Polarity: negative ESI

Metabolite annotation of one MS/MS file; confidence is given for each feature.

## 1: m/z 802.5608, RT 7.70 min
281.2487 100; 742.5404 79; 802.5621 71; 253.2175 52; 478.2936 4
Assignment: C43H81NO10P-; most likely C42H80NO8P as [M+HCOO]-. No structure assigned. Class: Glycerophospholipids.
Peak assignments: 253.2175 = C16H29O2- | 281.2487 = C18H33O2- | 478.2936 = C23H45NO7P- | 742.5404 = C41H77NO8P- loss of C2H4O2 | 802.5621 = C43H81NO10P- (precursor)

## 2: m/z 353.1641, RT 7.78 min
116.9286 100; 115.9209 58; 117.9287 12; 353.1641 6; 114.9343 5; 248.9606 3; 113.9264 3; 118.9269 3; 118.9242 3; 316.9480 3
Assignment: Not annotated.

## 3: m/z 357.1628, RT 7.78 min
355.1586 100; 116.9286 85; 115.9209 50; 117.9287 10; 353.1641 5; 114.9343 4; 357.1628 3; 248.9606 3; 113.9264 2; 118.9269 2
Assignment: No annotation.

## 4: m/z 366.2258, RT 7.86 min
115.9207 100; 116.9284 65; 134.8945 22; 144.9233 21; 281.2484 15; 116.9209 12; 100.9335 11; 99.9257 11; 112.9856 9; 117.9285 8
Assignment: No annotation.

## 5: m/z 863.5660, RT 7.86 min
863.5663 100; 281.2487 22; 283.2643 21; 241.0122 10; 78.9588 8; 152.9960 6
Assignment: Head-group and chain ions give phosphatidylinositol: PI 18:0_18:1, C45H85O13P, [M-H]-.
Peak assignments: 78.9588 = O3P- | 152.9960 = C3H6O5P- | 241.0122 = C6H10O8P- | 281.2487 = C18H33O2- | 283.2643 = C18H35O2- | 863.5663 = C45H84O13P- (precursor)

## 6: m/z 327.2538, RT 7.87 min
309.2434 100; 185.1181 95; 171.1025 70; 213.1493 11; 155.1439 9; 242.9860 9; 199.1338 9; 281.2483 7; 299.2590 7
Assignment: Ion formula C19H35O4-; adduct and structure open.
Peak assignments: 155.1439 = C10H19O- | 171.1025 = C9H15O3- | 185.1181 = C10H17O3- | 199.1338 = C11H19O3- | 213.1493 = C12H21O3- | 281.2483 = C18H33O2- loss of CH2O2 | 299.2590 = C18H35O3- loss of CO | 309.2434 = C19H33O3- loss of H2O

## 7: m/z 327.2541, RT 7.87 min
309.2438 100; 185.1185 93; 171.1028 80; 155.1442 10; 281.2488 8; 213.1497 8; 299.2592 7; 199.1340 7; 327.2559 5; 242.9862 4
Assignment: Ion formula C19H35O4-; adduct and structure open.
Peak assignments: 155.1442 = C10H19O- | 171.1028 = C9H15O3- | 185.1185 = C10H17O3- | 199.1340 = C11H19O3- | 213.1497 = C12H21O3- | 281.2488 = C18H33O2- loss of CH2O2 | 299.2592 = C18H35O3- loss of CO | 309.2438 = C19H33O3- loss of H2O | 327.2559 = C19H35O4- (precursor)

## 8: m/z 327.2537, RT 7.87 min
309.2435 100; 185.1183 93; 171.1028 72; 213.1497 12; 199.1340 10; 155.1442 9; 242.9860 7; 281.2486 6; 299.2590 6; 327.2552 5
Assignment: Ion formula C19H35O4-; adduct and structure open.
Peak assignments: 155.1442 = C10H19O- | 171.1028 = C9H15O3- | 185.1183 = C10H17O3- | 199.1340 = C11H19O3- | 213.1497 = C12H21O3- | 281.2486 = C18H33O2- loss of CH2O2 | 299.2590 = C18H35O3- loss of CO | 309.2435 = C19H33O3- loss of H2O | 327.2552 = C19H35O4- (precursor)

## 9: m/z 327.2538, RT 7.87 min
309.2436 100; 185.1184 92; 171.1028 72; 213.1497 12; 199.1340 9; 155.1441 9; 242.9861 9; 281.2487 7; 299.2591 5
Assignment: Ion formula C19H35O4-; adduct and structure open.
Peak assignments: 155.1441 = C10H19O- | 171.1028 = C9H15O3- | 185.1184 = C10H17O3- | 199.1340 = C11H19O3- | 213.1497 = C12H21O3- | 281.2487 = C18H33O2- loss of CH2O2 | 299.2591 = C18H35O3- loss of CO | 309.2436 = C19H33O3- loss of H2O

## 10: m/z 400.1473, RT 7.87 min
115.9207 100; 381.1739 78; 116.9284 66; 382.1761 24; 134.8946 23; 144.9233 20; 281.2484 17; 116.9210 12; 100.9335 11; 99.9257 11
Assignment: Unknown.

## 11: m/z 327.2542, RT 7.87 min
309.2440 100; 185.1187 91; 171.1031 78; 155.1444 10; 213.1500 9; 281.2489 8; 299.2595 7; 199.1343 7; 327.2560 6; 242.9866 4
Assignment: Ion formula C19H35O4-; adduct and structure open.
Peak assignments: 155.1444 = C10H19O- | 171.1031 = C9H15O3- | 185.1187 = C10H17O3- | 199.1343 = C11H19O3- | 213.1500 = C12H21O3- | 281.2489 = C18H33O2- loss of CH2O2 | 299.2595 = C18H35O3- loss of CO | 309.2440 = C19H33O3- loss of H2O | 327.2560 = C19H35O4- (precursor)

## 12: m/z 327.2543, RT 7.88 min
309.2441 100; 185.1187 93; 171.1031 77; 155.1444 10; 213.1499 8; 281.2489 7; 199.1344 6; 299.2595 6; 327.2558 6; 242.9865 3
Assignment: Ion formula C19H35O4-; adduct and structure open.
Peak assignments: 155.1444 = C10H19O- | 171.1031 = C9H15O3- | 185.1187 = C10H17O3- | 199.1344 = C11H19O3- | 213.1499 = C12H21O3- | 281.2489 = C18H33O2- loss of CH2O2 | 299.2595 = C18H35O3- loss of CO | 309.2441 = C19H33O3- loss of H2O | 327.2558 = C19H35O4- (precursor)

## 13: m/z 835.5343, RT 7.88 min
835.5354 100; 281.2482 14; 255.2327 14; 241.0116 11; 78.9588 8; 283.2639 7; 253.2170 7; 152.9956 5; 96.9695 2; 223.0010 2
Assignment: Level 3: PI 34:1 | C43H81O13P | [M-H]-.
Peak assignments: 78.9588 = O3P- | 96.9695 = H2O4P- | 152.9956 = C3H6O5P- | 223.0010 = C6H8O7P- | 241.0116 = C6H10O8P- | 253.2170 = C16H29O2- | 255.2327 = C16H31O2- | 281.2482 = C18H33O2- | 283.2639 = C18H35O2- | 835.5354 = C43H80O13P- (precursor)

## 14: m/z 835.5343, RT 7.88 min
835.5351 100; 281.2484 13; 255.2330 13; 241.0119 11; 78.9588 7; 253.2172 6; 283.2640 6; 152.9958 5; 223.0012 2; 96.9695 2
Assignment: Lipid: PI 34:1 (C43H81O13P, [M-H]-). Only the total of carbons and double bonds is known.
Peak assignments: 78.9588 = O3P- | 96.9695 = H2O4P- | 152.9958 = C3H6O5P- | 223.0012 = C6H8O7P- | 241.0119 = C6H10O8P- | 253.2172 = C16H29O2- | 255.2330 = C16H31O2- | 281.2484 = C18H33O2- | 283.2640 = C18H35O2- | 835.5351 = C43H80O13P- (precursor)

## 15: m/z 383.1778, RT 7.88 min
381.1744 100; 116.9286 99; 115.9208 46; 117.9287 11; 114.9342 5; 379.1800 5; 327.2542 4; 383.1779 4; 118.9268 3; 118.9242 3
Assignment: Unknown.

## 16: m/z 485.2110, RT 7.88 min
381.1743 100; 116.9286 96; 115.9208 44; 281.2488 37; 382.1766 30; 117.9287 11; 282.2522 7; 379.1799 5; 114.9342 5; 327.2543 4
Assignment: Unassigned.

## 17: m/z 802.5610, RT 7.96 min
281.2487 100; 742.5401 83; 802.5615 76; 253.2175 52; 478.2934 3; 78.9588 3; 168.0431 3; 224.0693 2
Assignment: Lipid: PC 16:1_18:1 (C42H80NO8P, [M+HCOO]-). Double-bond positions are not determined.
Peak assignments: 253.2175 = C16H29O2- | 281.2487 = C18H33O2- | 742.5401 = C41H77NO8P- loss of C2H4O2 | 802.5615 = C43H81NO10P- (precursor)

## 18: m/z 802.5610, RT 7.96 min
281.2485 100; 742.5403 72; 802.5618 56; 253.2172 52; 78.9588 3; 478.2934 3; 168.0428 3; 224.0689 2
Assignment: [M+HCOO]- of PC 16:1_18:1, C42H80NO8P (rule-based lipid annotation). Chain lengths come from the fragments; sn-positions and double-bond positions are open.
Peak assignments: 253.2172 = C16H29O2- | 281.2485 = C18H33O2- | 742.5403 = C41H77NO8P- loss of C2H4O2 | 802.5618 = C43H81NO10P- (precursor)

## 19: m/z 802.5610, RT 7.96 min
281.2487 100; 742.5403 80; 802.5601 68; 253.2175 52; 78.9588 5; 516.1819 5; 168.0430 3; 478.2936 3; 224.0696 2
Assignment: Lipid: PC 16:1_18:1 (C42H80NO8P, [M+HCOO]-).
Peak assignments: 78.9588 = O3P- | 253.2175 = C16H29O2- | 281.2487 = C18H33O2- | 742.5403 = C41H77NO8P- loss of C2H4O2 | 802.5601 = C43H81NO10P- (precursor)

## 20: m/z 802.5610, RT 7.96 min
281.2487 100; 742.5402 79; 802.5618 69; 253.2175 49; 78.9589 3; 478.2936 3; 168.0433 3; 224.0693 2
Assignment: [M+HCOO]- of PC 16:1_18:1, C42H80NO8P (rule-based lipid annotation).
Peak assignments: 253.2175 = C16H29O2- | 281.2487 = C18H33O2- | 742.5402 = C41H77NO8P- loss of C2H4O2 | 802.5618 = C43H81NO10P- (precursor)
